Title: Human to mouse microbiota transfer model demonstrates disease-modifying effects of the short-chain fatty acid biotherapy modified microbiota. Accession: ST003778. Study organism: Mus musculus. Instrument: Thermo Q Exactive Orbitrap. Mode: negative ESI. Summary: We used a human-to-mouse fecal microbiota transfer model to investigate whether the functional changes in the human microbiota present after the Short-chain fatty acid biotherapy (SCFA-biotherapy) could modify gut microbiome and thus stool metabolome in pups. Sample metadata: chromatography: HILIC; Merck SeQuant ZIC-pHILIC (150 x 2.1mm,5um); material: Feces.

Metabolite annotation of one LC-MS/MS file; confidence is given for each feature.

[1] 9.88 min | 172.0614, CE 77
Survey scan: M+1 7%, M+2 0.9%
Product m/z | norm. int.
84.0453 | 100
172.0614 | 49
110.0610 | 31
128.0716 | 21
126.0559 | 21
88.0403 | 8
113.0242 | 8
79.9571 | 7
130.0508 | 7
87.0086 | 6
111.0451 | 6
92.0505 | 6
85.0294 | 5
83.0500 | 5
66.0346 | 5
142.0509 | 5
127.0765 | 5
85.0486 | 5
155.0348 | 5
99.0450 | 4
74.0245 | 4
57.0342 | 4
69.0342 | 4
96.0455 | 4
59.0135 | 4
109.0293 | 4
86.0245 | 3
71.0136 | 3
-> The ion is C7H10NO4-. (p = 0.99).
Peaks:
  66.0346: C4H4N-
  74.0245: C2H4NO2-
  83.0500: C5H7O-
  84.0453: C4H6NO-
  85.0294: C4H5O2-
  87.0086: C3H3O3-
  88.0403: C3H6NO2-
  92.0505: C6H6N-
  99.0450: C5H7O2-
  110.0610: C6H8NO-
  111.0451: C6H7O2-
  113.0242: C5H5O3-
  126.0559: C6H8NO2-
  128.0716: C6H10NO2-
  130.0508: C5H8NO3-
  142.0509: C6H8NO3-
  155.0348: C7H7O4-
  172.0614: C7H10NO4- (precursor)

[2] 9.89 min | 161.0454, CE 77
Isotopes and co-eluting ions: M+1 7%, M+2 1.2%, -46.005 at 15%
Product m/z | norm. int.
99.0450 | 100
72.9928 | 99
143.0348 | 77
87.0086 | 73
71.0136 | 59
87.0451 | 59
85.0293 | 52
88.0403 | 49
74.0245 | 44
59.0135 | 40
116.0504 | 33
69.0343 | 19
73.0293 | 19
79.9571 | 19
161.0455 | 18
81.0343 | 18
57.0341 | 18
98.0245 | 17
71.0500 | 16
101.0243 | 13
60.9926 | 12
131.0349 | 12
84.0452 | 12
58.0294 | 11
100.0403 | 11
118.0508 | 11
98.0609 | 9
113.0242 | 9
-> The ion is C6H9O5-. (p = 1.00).
Peaks:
  57.0341: C3H5O-
  59.0135: C2H3O2-
  60.9926: CHO3-
  69.0343: C4H5O-
  71.0136: C3H3O2-
  71.0500: C4H7O-
  72.9928: C2HO3-
  73.0293: C3H5O2-
  81.0343: C5H5O-
  85.0293: C4H5O2-
  87.0086: C3H3O3-
  87.0451: C4H7O2-
  99.0450: C5H7O2-
  101.0243: C4H5O3-
  113.0242: C5H5O3-
  131.0349: C5H7O4-
  143.0348: C6H7O4-
  161.0455: C6H9O5- (precursor)

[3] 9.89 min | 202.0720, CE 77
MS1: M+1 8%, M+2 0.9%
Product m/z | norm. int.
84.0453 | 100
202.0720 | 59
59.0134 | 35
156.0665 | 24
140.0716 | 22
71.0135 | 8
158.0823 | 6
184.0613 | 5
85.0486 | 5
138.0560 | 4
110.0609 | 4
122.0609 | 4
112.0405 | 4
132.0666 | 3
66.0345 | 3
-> The ion is C8H12NO5-. (p = 1.00).
Peaks:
  59.0134: C2H3O2-
  71.0135: C3H3O2-
  84.0453: C4H6NO-
  140.0716: C7H10NO2-
  156.0665: C7H10NO3-
  158.0823: C7H12NO3-
  184.0613: C8H10NO4-
  202.0720: C8H12NO5- (precursor)

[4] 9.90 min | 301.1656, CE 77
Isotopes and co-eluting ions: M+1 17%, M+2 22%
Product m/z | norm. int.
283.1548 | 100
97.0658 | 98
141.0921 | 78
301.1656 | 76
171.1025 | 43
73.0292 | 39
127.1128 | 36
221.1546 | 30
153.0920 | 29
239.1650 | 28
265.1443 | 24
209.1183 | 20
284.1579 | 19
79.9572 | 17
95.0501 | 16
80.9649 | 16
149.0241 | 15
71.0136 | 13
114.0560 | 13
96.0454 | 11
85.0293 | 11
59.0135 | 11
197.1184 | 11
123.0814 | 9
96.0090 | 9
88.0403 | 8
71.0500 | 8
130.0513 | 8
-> Likely formula C15H26O6 ([M-H]-, ion C15H25O6-). (p = 0.99).
Peaks:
  59.0135: C2H3O2-
  71.0136: C3H3O2-
  71.0500: C4H7O-
  73.0292: C3H5O2-
  85.0293: C4H5O2-
  95.0501: C6H7O-
  97.0658: C6H9O-
  123.0814: C8H11O-
  127.1128: C8H15O-
  141.0921: C8H13O2-
  149.0241: C8H5O3-
  153.0920: C9H13O2-
  171.1025: C9H15O3-
  197.1184: C11H17O3-
  209.1183: C12H17O3-
  221.1546: C14H21O2-
  239.1650: C14H23O3-
  265.1443: C15H21O4-
  283.1548: C15H23O5-
  301.1656: C15H25O6- (precursor)

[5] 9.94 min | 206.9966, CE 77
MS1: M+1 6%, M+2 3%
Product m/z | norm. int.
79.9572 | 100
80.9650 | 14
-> Tentative composition C6H7O6S-. (p = 0.59).
Peaks:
  80.9650: HO3S-

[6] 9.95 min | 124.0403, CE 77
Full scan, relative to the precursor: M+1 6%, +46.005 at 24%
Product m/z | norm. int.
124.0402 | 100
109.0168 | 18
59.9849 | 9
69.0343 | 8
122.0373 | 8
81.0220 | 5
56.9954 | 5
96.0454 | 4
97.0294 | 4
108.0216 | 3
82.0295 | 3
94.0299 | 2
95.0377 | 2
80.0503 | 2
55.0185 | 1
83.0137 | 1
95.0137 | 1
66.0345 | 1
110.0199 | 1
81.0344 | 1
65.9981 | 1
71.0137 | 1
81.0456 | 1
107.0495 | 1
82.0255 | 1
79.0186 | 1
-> Likely formula C6H7NO2 ([M-H]-, ion C6H6NO2-). (p = 0.96).
Peaks:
  55.0185: C3H3O-
  65.9981: C3NO-
  66.0345: C4H4N-
  69.0343: C4H5O-
  71.0137: C3H3O2-
  80.0503: C5H6N-
  81.0220: C4H3NO-•
  81.0344: C5H5O-
  82.0295: C4H4NO-
  83.0137: C4H3O2-
  94.0299: C5H4NO-
  95.0137: C5H3O2-
  95.0377: C5H5NO-•
  96.0454: C5H6NO-
  97.0294: C5H5O2-
  108.0216: C6H4O2-•
  109.0168: C5H3NO2-•
  124.0402: C6H6NO2- (precursor)

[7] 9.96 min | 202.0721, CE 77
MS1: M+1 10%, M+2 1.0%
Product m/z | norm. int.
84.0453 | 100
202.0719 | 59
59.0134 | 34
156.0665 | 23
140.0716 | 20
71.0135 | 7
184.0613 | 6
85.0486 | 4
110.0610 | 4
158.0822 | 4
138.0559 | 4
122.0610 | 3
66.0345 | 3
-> The ion is C8H12NO5-. (p = 1.00).
Peaks:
  59.0134: C2H3O2-
  71.0135: C3H3O2-
  84.0453: C4H6NO-
  110.0610: C6H8NO-
  140.0716: C7H10NO2-
  156.0665: C7H10NO3-
  158.0822: C7H12NO3-
  184.0613: C8H10NO4-
  202.0719: C8H12NO5- (precursor)

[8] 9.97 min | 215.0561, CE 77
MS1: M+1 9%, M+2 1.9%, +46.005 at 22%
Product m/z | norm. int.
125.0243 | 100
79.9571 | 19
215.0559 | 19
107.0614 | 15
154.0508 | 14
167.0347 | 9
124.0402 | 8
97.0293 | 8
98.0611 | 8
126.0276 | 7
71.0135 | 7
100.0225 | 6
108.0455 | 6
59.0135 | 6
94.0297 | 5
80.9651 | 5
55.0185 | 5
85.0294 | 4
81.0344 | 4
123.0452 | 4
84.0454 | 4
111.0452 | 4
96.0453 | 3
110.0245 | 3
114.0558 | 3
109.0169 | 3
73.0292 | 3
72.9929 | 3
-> Likely formula C9H12O6 ([M-H]-, ion C9H11O6-). (p = 0.96).
Peaks:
  55.0185: C3H3O-
  59.0135: C2H3O2-
  71.0135: C3H3O2-
  81.0344: C5H5O-
  85.0294: C4H5O2-
  97.0293: C5H5O2-
  123.0452: C7H7O2-
  125.0243: C6H5O3-
  167.0347: C8H7O4-
  215.0559: C9H11O6- (precursor)

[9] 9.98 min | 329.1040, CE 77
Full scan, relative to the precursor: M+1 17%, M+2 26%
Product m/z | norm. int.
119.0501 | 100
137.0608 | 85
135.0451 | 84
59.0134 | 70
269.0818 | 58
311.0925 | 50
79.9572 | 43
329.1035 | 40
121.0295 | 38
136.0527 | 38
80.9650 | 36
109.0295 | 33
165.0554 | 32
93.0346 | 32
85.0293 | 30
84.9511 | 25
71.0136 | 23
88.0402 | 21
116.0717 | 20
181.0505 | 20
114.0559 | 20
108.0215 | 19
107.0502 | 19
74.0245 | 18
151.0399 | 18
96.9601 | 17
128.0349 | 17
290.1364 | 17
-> The ion is C18H17O6-. (p = 0.97).
Peaks:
  59.0134: C2H3O2-
  71.0136: C3H3O2-
  85.0293: C4H5O2-
  93.0346: C6H5O-
  107.0502: C7H7O-
  108.0215: C6H4O2-•
  109.0295: C6H5O2-
  119.0501: C8H7O-
  121.0295: C7H5O2-
  135.0451: C8H7O2-
  136.0527: C8H8O2-•
  137.0608: C8H9O2-
  151.0399: C8H7O3-
  165.0554: C9H9O3-
  181.0505: C9H9O4-
  269.0818: C16H13O4-
  311.0925: C18H15O5-
  329.1035: C18H17O6- (precursor)

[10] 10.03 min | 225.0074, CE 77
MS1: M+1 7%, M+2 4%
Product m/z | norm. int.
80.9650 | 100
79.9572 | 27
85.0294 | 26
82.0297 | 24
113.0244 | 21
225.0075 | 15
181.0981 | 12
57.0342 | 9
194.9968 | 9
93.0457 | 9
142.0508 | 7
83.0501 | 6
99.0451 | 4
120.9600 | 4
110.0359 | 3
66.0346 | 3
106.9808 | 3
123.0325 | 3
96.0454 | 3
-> Likely formula C6H10O7S ([M-H]-, ion C6H9O7S-). (p = 0.97).
Peaks:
  57.0342: C3H5O-
  80.9650: HO3S-
  83.0501: C5H7O-
  85.0294: C4H5O2-
  99.0451: C5H7O2-
  113.0244: C5H5O3-
  194.9968: C5H7O6S-
  225.0075: C6H9O7S- (precursor)

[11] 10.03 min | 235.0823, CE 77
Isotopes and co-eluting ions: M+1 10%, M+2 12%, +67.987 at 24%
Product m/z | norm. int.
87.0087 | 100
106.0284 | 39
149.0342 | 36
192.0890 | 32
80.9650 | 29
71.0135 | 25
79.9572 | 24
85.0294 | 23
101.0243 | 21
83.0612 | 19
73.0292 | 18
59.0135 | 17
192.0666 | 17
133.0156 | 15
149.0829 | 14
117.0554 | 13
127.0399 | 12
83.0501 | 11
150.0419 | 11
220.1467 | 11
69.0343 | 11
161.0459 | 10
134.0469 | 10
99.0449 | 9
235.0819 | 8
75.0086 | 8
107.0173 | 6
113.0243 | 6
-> The ion is C9H15O7-. (p = 0.99).
Peaks:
  59.0135: C2H3O2-
  69.0343: C4H5O-
  71.0135: C3H3O2-
  73.0292: C3H5O2-
  75.0086: C2H3O3-
  83.0501: C5H7O-
  85.0294: C4H5O2-
  87.0087: C3H3O3-
  99.0449: C5H7O2-
  101.0243: C4H5O3-
  113.0243: C5H5O3-
  117.0554: C5H9O3-
  127.0399: C6H7O3-
  161.0459: C6H9O5-
  235.0819: C9H15O7- (precursor)

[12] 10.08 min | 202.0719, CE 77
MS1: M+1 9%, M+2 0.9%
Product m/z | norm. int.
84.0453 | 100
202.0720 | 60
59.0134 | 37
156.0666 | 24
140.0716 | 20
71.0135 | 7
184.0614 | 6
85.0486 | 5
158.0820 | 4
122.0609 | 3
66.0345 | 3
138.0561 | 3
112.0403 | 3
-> The ion is C8H12NO5-. (p = 1.00).
Peaks:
  59.0134: C2H3O2-
  71.0135: C3H3O2-
  84.0453: C4H6NO-
  140.0716: C7H10NO2-
  156.0666: C7H10NO3-
  158.0820: C7H12NO3-
  184.0614: C8H10NO4-
  202.0720: C8H12NO5- (precursor)
